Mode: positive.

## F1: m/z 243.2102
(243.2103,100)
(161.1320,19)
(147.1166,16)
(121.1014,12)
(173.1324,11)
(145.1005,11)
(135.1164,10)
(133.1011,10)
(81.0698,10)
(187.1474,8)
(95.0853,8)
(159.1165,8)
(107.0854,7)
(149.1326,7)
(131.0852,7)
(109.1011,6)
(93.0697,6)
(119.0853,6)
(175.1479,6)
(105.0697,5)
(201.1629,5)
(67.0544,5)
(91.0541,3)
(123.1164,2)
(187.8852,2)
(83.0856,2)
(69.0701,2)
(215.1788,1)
The ion is C18H27+. RT 320 s.
Peak formulas, by exact mass: 67.0544 = C5H7+ loss of C13H20 | 69.0701 = C5H9+ loss of C13H18 | 81.0698 = C6H9+ loss of C12H18 | 83.0856 = C6H11+ loss of C12H16 | 91.0541 = C7H7+ loss of C11H20 | 93.0697 = C7H9+ loss of C11H18 | 95.0853 = C7H11+ loss of C11H16 | 105.0697 = C8H9+ loss of C10H18 | 107.0854 = C8H11+ loss of C10H16 | 109.1011 = C8H13+ loss of C10H14 | 119.0853 = C9H11+ loss of C9H16 | 121.1014 = C9H13+ loss of C9H14 | 123.1164 = C9H15+ loss of C9H12 | 131.0852 = C10H11+ loss of C8H16 | 133.1011 = C10H13+ loss of C8H14 | 135.1164 = C10H15+ loss of C8H12 | 145.1005 = C11H13+ loss of C7H14 | 147.1166 = C11H15+ loss of C7H12 | 149.1326 = C11H17+ loss of C7H10 | 159.1165 = C12H15+ loss of C6H12 | 161.1320 = C12H17+ loss of C6H10 | 173.1324 = C13H17+ loss of C5H10 | 175.1479 = C13H19+ loss of C5H8 | 187.1474 = C14H19+ loss of C4H8 | 201.1629 = C15H21+ loss of C3H6 | 215.1788 = C16H23+ loss of C2H4 | 243.2103 = C18H27+ precursor

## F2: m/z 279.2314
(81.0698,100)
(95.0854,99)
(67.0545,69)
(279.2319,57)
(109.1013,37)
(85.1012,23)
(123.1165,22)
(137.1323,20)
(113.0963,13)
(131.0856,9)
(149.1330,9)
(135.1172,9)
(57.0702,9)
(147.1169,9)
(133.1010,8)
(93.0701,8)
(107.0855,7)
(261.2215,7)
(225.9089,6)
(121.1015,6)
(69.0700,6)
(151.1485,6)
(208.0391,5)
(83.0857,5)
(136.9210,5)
The ion is C18H31O2+. Class: Fatty Acyls. RT 273 s.
Peak formulas, by exact mass: 57.0702 = C4H9+ | 67.0545 = C5H7+ | 69.0700 = C5H9+ | 81.0698 = C6H9+ loss of C12H22O2 | 83.0857 = C6H11+ loss of C12H20O2 | 85.1012 = C6H13+ loss of C12H18O2 | 93.0701 = C7H9+ loss of C11H22O2 | 95.0854 = C7H11+ loss of C11H20O2 | 107.0855 = C8H11+ loss of C10H20O2 | 109.1013 = C8H13+ loss of C10H18O2 | 113.0963 = C7H13O+ loss of C11H18O | 121.1015 = C9H13+ loss of C9H18O2 | 123.1165 = C9H15+ loss of C9H16O2 | 131.0856 = C10H11+ loss of C8H20O2 | 133.1010 = C10H13+ loss of C8H18O2 | 135.1172 = C10H15+ loss of C8H16O2 | 137.1323 = C10H17+ loss of C8H14O2 | 147.1169 = C11H15+ loss of C7H16O2 | 149.1330 = C11H17+ loss of C7H14O2 | 151.1485 = C11H19+ loss of C7H12O2 | 261.2215 = C18H29O+ loss of H2O | 279.2319 = C18H31O2+ precursor

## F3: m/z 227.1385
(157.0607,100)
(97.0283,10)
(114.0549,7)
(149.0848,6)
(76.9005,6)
Likely formula C11H18N2O3 ([M+H]+, ion C11H19N2O3+). RT 317 s.
Peak formulas, by exact mass: 97.0283 = C5H5O2+ loss of C6H14N2O | 114.0549 = C5H8NO2+ loss of C6H11NO | 157.0607 = C6H9N2O3+ loss of C5H10
Structure candidates for C11H18N2O3 [M+H]+, most likely first: pentobarbital, CCCC(C)C1(CC)C(=O)NC(=O)NC1=O: 0.26 | 5-ethyl-5-pentan-3-yl-1,3-diazinane-2,4,6-trione, CCC(CC)C1(CC)C(=O)NC(=O)NC1=O: 0.16 | 5-ethyl-1-pentan-2-yl-1,3-diazinane-2,4,6-trione, CCCC(C)N1C(=O)NC(=O)C(CC)C1=O: 0.06 | Amobarbital, CCC1(CCC(C)C)C(=O)N=C(O)NC1=O: 0.04 | CCC1C(=O)NC(=O)N(C(CC)CC)C1=O (in silico): 0.03 | none of these: 0.45

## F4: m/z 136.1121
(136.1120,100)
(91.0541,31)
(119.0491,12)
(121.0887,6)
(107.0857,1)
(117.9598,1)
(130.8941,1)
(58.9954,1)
The ion is C9H14N+. RT 148 s.
Peak formulas, by exact mass: 91.0541 = C7H7+ loss of C2H7N | 107.0857 = C8H11+ loss of CH3N | 121.0887 = C8H11N+• | 136.1120 = C9H14N+ precursor

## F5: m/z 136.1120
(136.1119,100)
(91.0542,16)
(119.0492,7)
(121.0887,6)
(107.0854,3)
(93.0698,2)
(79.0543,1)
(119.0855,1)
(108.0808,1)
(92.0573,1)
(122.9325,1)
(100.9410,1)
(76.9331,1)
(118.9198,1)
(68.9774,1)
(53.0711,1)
The ion is C9H14N+. RT 171 s.
Peak formulas, by exact mass: 79.0543 = C6H7+ loss of C3H7N | 91.0542 = C7H7+ loss of C2H7N | 93.0698 = C7H9+ loss of C2H5N | 107.0854 = C8H11+ loss of CH3N | 108.0808 = C7H10N+ loss of C2H4 | 119.0855 = C9H11+ loss of NH3 | 121.0887 = C8H11N+• | 136.1119 = C9H14N+ precursor

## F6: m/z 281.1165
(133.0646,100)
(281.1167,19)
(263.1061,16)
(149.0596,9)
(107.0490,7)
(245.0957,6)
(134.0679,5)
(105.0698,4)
The ion is C18H17O3+. Class: Furanoid lignans. RT 254 s.
Peak formulas, by exact mass: 105.0698 = C8H9+ loss of C10H8O3 | 107.0490 = C7H7O+ loss of C11H10O2 | 133.0646 = C9H9O+ loss of C9H8O2 | 149.0596 = C9H9O2+ loss of C9H8O | 245.0957 = C18H13O+ loss of 2 H2O | 263.1061 = C18H15O2+ loss of H2O | 281.1167 = C18H17O3+ precursor
Structure candidates for C18H18O4 [M+H-H2O]+, most likely first: Enterolactone, O=C1OCC(Cc2cccc(O)c2)C1Cc1cccc(O)c1: 0.30 | none of these: 0.70

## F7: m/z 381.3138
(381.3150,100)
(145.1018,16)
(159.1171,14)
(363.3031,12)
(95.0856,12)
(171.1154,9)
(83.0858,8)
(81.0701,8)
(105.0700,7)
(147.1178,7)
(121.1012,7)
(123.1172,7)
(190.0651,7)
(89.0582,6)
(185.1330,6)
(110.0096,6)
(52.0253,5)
The ion is C27H41O+. RT 305 s.
Peak formulas, by exact mass: 81.0701 = C6H9+ | 83.0858 = C6H11+ | 95.0856 = C7H11+ | 105.0700 = C8H9+ | 121.1012 = C9H13+ | 123.1172 = C9H15+ | 145.1018 = C11H13+ | 159.1171 = C12H15+ | 185.1330 = C14H17+ loss of C13H24O | 363.3031 = C27H39+ loss of H2O | 381.3150 = C27H41O+ precursor
Structure candidates for C27H40O [M+H]+, most likely first: CC12CCC3C(C)(CCC4C(C)(C)C(O)CCC43C)C1CCc1ccccc12: 0.10 | CC(C=CC1CC1C)C1CCC2C3=CC=C4CC(O)CCC4(C)C3CCC21C: 0.09 | C=C(C)C=CCC(C)C1CCC2C3CC=C4CC(O)CCC4(C)C3=CCC12C: 0.08 | none of these: 0.73

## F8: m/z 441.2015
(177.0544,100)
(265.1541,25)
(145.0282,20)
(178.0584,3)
Diferuloyl putrescine, COc1cc(C=CC(=O)NCCCCNC(=O)C=Cc2ccc(O)c(OC)c2)ccc1O; C24H28N2O6, [M+H]+. No standard was run. Class: Cinnamic acids and derivatives. RT 230 s.
Peak formulas, by exact mass: 145.0282 = C9H5O2+ | 177.0544 = C10H9O3+ feruloyl acylium | 265.1541 = C14H21N2O3+ (*NCCCCNC(=O)C=Cc1ccc(O)c(OC)c1)
Structure candidates for C24H28N2O6 [M+H]+, most likely first: Diferuloyl putrescine, COc1cc(C=CC(=O)NCCCCNC(=O)C=Cc2ccc(O)c(OC)c2)ccc1O: 0.94 | none of these: 0.06

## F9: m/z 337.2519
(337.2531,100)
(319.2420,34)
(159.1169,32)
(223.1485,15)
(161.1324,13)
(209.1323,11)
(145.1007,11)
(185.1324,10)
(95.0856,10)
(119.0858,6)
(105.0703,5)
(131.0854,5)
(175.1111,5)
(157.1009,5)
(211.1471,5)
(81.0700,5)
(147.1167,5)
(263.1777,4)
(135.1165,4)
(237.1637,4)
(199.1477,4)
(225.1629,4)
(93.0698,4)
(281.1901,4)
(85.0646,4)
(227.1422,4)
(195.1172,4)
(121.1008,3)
Ion formula probably C24H33O+. RT 314 s.
Peak formulas, by exact mass: 81.0700 = C6H9+ | 85.0646 = C5H9O+ | 93.0698 = C7H9+ | 95.0856 = C7H11+ | 105.0703 = C8H9+ | 119.0858 = C9H11+ | 121.1008 = C9H13+ | 131.0854 = C10H11+ | 135.1165 = C10H15+ | 145.1007 = C11H13+ loss of C13H20O | 147.1167 = C11H15+ loss of C13H18O | 157.1009 = C12H13+ loss of C12H20O | 159.1169 = C12H15+ loss of C12H18O | 161.1324 = C12H17+ loss of C12H16O | 175.1111 = C12H15O+ loss of C12H18 | 185.1324 = C14H17+ loss of C10H16O | 195.1172 = C15H15+ loss of C9H18O | 199.1477 = C15H19+ loss of C9H14O | 209.1323 = C16H17+ loss of C8H16O | 211.1471 = C16H19+ loss of C8H14O | 223.1485 = C17H19+ loss of C7H14O | 225.1629 = C17H21+ loss of C7H12O | 227.1422 = C16H19O+ loss of C8H14 | 237.1637 = C18H21+ loss of C6H12O | 281.1901 = C20H25O+ loss of C4H8 | 319.2420 = C24H31+ loss of H2O | 337.2531 = C24H33O+ precursor

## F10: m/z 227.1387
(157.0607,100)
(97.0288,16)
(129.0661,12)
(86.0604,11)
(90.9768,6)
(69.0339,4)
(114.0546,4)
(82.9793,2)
Likely formula C11H18N2O3 ([M+H]+, ion C11H19N2O3+). Class: Azolidines. RT 290 s.
Peak formulas, by exact mass: 69.0339 = C4H5O+ loss of C7H14N2O2 | 86.0604 = C4H8NO+ loss of C7H11NO2 | 97.0288 = C5H5O2+ loss of C6H14N2O | 129.0661 = C5H9N2O2+ loss of C6H10O | 157.0607 = C6H9N2O3+ loss of C5H10
Structure candidates for C11H18N2O3 [M+H]+, most likely first: pentobarbital, CCCC(C)C1(CC)C(=O)NC(=O)NC1=O: 0.30 | 5-ethyl-5-pentan-3-yl-1,3-diazinane-2,4,6-trione, CCC(CC)C1(CC)C(=O)NC(=O)NC1=O: 0.07 | Amobarbital, CCC1(CCC(C)C)C(=O)N=C(O)NC1=O: 0.04 | 5-ethyl-5-(2-methylbutan-2-yl)-1,3-diazinane-2,4,6-trione, CCC(C)(C)C1(CC)C(=O)NC(=O)NC1=O: 0.03 | none of these: 0.56

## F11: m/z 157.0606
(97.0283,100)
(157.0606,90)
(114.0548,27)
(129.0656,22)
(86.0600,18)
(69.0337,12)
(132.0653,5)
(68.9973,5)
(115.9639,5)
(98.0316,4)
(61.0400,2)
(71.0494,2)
The ion is C6H9N2O3+. Class: Diazines. Possibly formed in the source. RT 247 s.
Peak formulas, by exact mass: 68.9973 = C3HO2+ loss of C3H8N2O | 69.0337 = C4H5O+ loss of C2H4N2O2 | 86.0600 = C4H8NO+ loss of C2HNO2 | 97.0283 = C5H5O2+ loss of CH4N2O | 114.0548 = C5H8NO2+ loss of HNCO | 129.0656 = C5H9N2O2+ loss of CO | 157.0606 = C6H9N2O3+ precursor

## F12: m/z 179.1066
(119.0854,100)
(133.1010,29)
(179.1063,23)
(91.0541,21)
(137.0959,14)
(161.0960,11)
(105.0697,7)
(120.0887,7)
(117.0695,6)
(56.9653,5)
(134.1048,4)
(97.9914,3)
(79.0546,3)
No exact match. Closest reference: 3-hydroxy-4,6-nonadienoic acid, CCC=CC=CC(O)CC(=O)O ([M+H-H2O]+ 153.0910), shifted by +26.0157 (+C2H2). Ion formula C11H15O2+. Most simply C2H2 more (two carbons and a double bond), position undetermined. The link is tentative. RT 163 s.
Peak formulas, by exact mass: 79.0546 = C6H7+ loss of C5H8O2 | 91.0541 = C7H7+ loss of C4H8O2 | 105.0697 = C8H9+ loss of C3H6O2 | 117.0695 = C9H9+ loss of C2H6O2 | 119.0854 = C9H11+ loss of C2H4O2 | 133.1010 = C10H13+ loss of CH2O2 | 137.0959 = C9H13O+ loss of C2H2O | 161.0960 = C11H13O+ loss of H2O | 179.1063 = C11H15O2+ precursor

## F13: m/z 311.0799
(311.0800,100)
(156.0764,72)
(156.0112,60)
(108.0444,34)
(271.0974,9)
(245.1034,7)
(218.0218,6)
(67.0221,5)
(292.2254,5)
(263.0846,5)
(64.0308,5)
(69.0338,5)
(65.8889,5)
[M+H]+ of Sulfadimethoxine (C12H14N4O4S); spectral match. COc1cc(NS(=O)(=O)c2ccc(N)cc2)nc(OC)n1. Compound class: Benzenoids > Benzene and substituted derivatives. RT 227 s.
Peak formulas, by exact mass: 108.0444 = C6H6NO+ | 156.0112 = C6H6NO2S+ (*S(=O)(=O)c1ccc(N)cc1) | 156.0764 = C6H10N3O2+ (*Nc1cc(OC)nc(OC)n1) | 218.0218 = C6H8N3O4S+ (*S(=O)(=O)Nc1cc(OC)nc(OC)n1) | 245.1034 = C12H13N4O2+ loss of H2O2S | 311.0800 = C12H15N4O4S+ precursor

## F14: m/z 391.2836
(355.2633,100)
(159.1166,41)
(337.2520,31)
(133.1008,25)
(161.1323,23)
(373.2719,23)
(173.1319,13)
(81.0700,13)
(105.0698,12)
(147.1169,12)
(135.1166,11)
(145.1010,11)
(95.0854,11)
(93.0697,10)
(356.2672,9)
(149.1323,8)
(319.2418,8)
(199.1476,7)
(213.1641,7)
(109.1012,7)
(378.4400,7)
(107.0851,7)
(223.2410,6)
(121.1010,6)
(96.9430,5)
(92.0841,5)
The ion is C24H39O4+. Class: Steroids and steroid derivatives. RT 270 s.
Peak formulas, by exact mass: 81.0700 = C6H9+ | 93.0697 = C7H9+ | 95.0854 = C7H11+ | 105.0698 = C8H9+ | 107.0851 = C8H11+ | 109.1012 = C8H13+ | 121.1010 = C9H13+ | 133.1008 = C10H13+ | 135.1166 = C10H15+ | 145.1010 = C11H13+ | 147.1169 = C11H15+ | 149.1323 = C11H17+ | 159.1166 = C12H15+ | 161.1323 = C12H17+ | 173.1319 = C13H17+ | 199.1476 = C15H19+ loss of C9H20O4 | 213.1641 = C16H21+ loss of C8H18O4 | 223.2410 = C16H31+ loss of C8H8O4 | 319.2418 = C24H31+ loss of H8O4 | 337.2520 = C24H33O+ loss of 3 H2O | 355.2633 = C24H35O2+ loss of 2 H2O | 373.2719 = C24H37O3+ loss of H2O

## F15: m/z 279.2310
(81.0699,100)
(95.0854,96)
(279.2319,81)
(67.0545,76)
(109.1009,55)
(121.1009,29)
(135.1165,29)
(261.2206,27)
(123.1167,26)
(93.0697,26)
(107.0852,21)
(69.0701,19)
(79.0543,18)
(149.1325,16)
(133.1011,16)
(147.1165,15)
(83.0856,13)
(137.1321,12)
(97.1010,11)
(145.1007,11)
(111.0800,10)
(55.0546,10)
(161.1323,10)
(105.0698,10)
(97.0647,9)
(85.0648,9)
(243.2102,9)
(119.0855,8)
The ion is C18H31O2+. Class: Fatty Acyls. RT 318 s.
Peak formulas, by exact mass: 55.0546 = C4H7+ | 67.0545 = C5H7+ | 69.0701 = C5H9+ | 79.0543 = C6H7+ | 81.0699 = C6H9+ loss of C12H22O2 | 83.0856 = C6H11+ loss of C12H20O2 | 85.0648 = C5H9O+ loss of C13H22O | 93.0697 = C7H9+ loss of C11H22O2 | 95.0854 = C7H11+ loss of C11H20O2 | 97.0647 = C6H9O+ loss of C12H22O | 97.1010 = C7H13+ loss of C11H18O2 | 105.0698 = C8H9+ loss of C10H22O2 | 107.0852 = C8H11+ loss of C10H20O2 | 109.1009 = C8H13+ loss of C10H18O2 | 111.0800 = C7H11O+ loss of C11H20O | 119.0855 = C9H11+ loss of C9H20O2 | 121.1009 = C9H13+ loss of C9H18O2 | 123.1167 = C9H15+ loss of C9H16O2 | 133.1011 = C10H13+ loss of C8H18O2 | 135.1165 = C10H15+ loss of C8H16O2 | 137.1321 = C10H17+ loss of C8H14O2 | 145.1007 = C11H13+ loss of C7H18O2 | 147.1165 = C11H15+ loss of C7H16O2 | 149.1325 = C11H17+ loss of C7H14O2 | 161.1323 = C12H17+ loss of C6H14O2 | 243.2102 = C18H27+ loss of 2 H2O | 261.2206 = C18H29O+ loss of H2O | 279.2319 = C18H31O2+ precursor

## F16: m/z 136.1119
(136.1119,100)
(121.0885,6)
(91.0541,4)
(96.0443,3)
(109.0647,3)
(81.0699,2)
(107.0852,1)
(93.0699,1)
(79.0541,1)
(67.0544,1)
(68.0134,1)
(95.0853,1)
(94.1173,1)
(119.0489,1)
The ion is C9H14N+. RT 244 s.
Peak formulas, by exact mass: 67.0544 = C5H7+ loss of C4H7N | 79.0541 = C6H7+ loss of C3H7N | 81.0699 = C6H9+ loss of C3H5N | 91.0541 = C7H7+ loss of C2H7N | 93.0699 = C7H9+ loss of C2H5N | 95.0853 = C7H11+ loss of C2H3N | 107.0852 = C8H11+ loss of CH3N | 121.0885 = C8H11N+• | 136.1119 = C9H14N+ precursor

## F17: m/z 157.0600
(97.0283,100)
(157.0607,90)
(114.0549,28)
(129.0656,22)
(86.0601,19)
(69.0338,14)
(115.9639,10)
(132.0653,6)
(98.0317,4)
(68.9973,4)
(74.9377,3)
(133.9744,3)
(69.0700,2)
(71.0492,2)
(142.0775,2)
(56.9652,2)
The ion is C6H9N2O3+. Class: Diazines. Possibly formed in the source. RT 258 s.
Peak formulas, by exact mass: 69.0338 = C4H5O+ loss of C2H4N2O2 | 86.0601 = C4H8NO+ loss of C2HNO2 | 97.0283 = C5H5O2+ loss of CH4N2O | 114.0549 = C5H8NO2+ loss of HNCO | 129.0656 = C5H9N2O2+ loss of CO | 157.0607 = C6H9N2O3+ precursor

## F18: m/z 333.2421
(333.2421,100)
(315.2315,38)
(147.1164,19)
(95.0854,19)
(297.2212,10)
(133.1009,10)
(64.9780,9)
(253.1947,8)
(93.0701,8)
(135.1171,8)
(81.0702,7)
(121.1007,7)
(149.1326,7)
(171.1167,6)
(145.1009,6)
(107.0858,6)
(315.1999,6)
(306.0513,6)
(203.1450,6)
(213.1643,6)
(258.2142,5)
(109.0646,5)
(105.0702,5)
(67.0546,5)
The ion is C21H33O3+. Class: Steroids and steroid derivatives. RT 240 s.
Peak formulas, by exact mass: 67.0546 = C5H7+ | 81.0702 = C6H9+ | 93.0701 = C7H9+ | 95.0854 = C7H11+ | 105.0702 = C8H9+ | 107.0858 = C8H11+ | 109.0646 = C7H9O+ | 121.1007 = C9H13+ | 133.1009 = C10H13+ | 135.1171 = C10H15+ loss of C11H18O3 | 145.1009 = C11H13+ loss of C10H20O3 | 147.1164 = C11H15+ loss of C10H18O3 | 149.1326 = C11H17+ loss of C10H16O3 | 171.1167 = C13H15+ loss of C8H18O3 | 213.1643 = C16H21+ loss of C5H12O3 | 253.1947 = C19H25+ loss of C2H8O3 | 297.2212 = C21H29O+ loss of 2 H2O | 315.2315 = C21H31O2+ loss of H2O | 333.2421 = C21H33O3+ precursor

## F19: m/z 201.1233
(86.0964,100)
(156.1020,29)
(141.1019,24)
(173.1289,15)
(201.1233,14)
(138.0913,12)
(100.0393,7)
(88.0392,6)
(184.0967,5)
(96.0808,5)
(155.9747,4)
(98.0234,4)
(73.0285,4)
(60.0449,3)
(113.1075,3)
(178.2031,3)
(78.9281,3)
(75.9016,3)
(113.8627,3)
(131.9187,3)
The ion is C9H17N2O3+. RT 170 s.
Peak formulas, by exact mass: 86.0964 = C5H12N+ loss of C4H5NO3 | 88.0392 = C3H6NO2+ loss of C6H11NO | 96.0808 = C6H10N+ loss of C3H7NO3 | 98.0234 = C4H4NO2+ loss of C5H13NO | 100.0393 = C4H6NO2+ loss of C5H11NO | 138.0913 = C8H12NO+ loss of CH5NO2 | 141.1019 = C7H13N2O+ loss of C2H4O2 | 156.1020 = C8H14NO2+ loss of CH3NO | 173.1289 = C8H17N2O2+ loss of CO | 184.0967 = C9H14NO3+ loss of NH3 | 201.1233 = C9H17N2O3+ precursor

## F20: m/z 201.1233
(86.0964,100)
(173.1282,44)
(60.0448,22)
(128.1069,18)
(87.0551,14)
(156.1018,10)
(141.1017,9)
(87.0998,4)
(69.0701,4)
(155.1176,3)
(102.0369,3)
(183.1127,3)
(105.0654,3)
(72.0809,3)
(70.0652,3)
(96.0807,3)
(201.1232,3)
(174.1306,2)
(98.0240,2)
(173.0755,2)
The ion is C9H17N2O3+. Class: Carboxylic acids and derivatives. RT 159 s.
Peak formulas, by exact mass: 60.0448 = C2H6NO+ loss of C7H11NO2 | 86.0964 = C5H12N+ loss of C4H5NO3 | 87.0551 = C3H7N2O+ loss of C6H10O2 | 128.1069 = C7H14NO+ loss of C2H3NO2 | 141.1017 = C7H13N2O+ loss of C2H4O2 | 156.1018 = C8H14NO2+ loss of CH3NO | 173.1282 = C8H17N2O2+ loss of CO | 201.1232 = C9H17N2O3+ precursor

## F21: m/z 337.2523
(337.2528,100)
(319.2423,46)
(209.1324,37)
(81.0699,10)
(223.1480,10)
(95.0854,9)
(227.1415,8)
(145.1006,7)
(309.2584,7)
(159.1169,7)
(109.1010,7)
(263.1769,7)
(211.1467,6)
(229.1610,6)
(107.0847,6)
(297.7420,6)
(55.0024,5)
Ion formula probably C24H33O+. RT 263 s.
Peak formulas, by exact mass: 81.0699 = C6H9+ | 95.0854 = C7H11+ | 107.0847 = C8H11+ | 109.1010 = C8H13+ | 145.1006 = C11H13+ loss of C13H20O | 159.1169 = C12H15+ loss of C12H18O | 209.1324 = C16H17+ loss of C8H16O | 223.1480 = C17H19+ loss of C7H14O | 309.2584 = C23H33+ loss of CO | 319.2423 = C24H31+ loss of H2O | 337.2528 = C24H33O+ precursor

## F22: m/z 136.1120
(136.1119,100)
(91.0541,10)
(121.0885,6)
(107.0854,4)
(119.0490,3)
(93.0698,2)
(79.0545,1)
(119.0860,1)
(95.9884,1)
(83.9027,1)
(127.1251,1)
The ion is C9H14N+. RT 193 s.
Peak formulas, by exact mass: 79.0545 = C6H7+ loss of C3H7N | 91.0541 = C7H7+ loss of C2H7N | 93.0698 = C7H9+ loss of C2H5N | 107.0854 = C8H11+ loss of CH3N | 119.0860 = C9H11+ loss of NH3 | 121.0885 = C8H11N+• | 136.1119 = C9H14N+ precursor

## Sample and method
Organism or sample type: Rattus norvegicus
Acquired on: Q Exactive
Preparation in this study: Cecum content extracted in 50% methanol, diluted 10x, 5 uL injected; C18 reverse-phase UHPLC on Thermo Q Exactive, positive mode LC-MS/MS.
Setting: site NY
Method: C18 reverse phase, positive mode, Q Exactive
Material: cecum
Extract: 50% MeOH
Project: CMI - SEED - Cecum Metabolomics
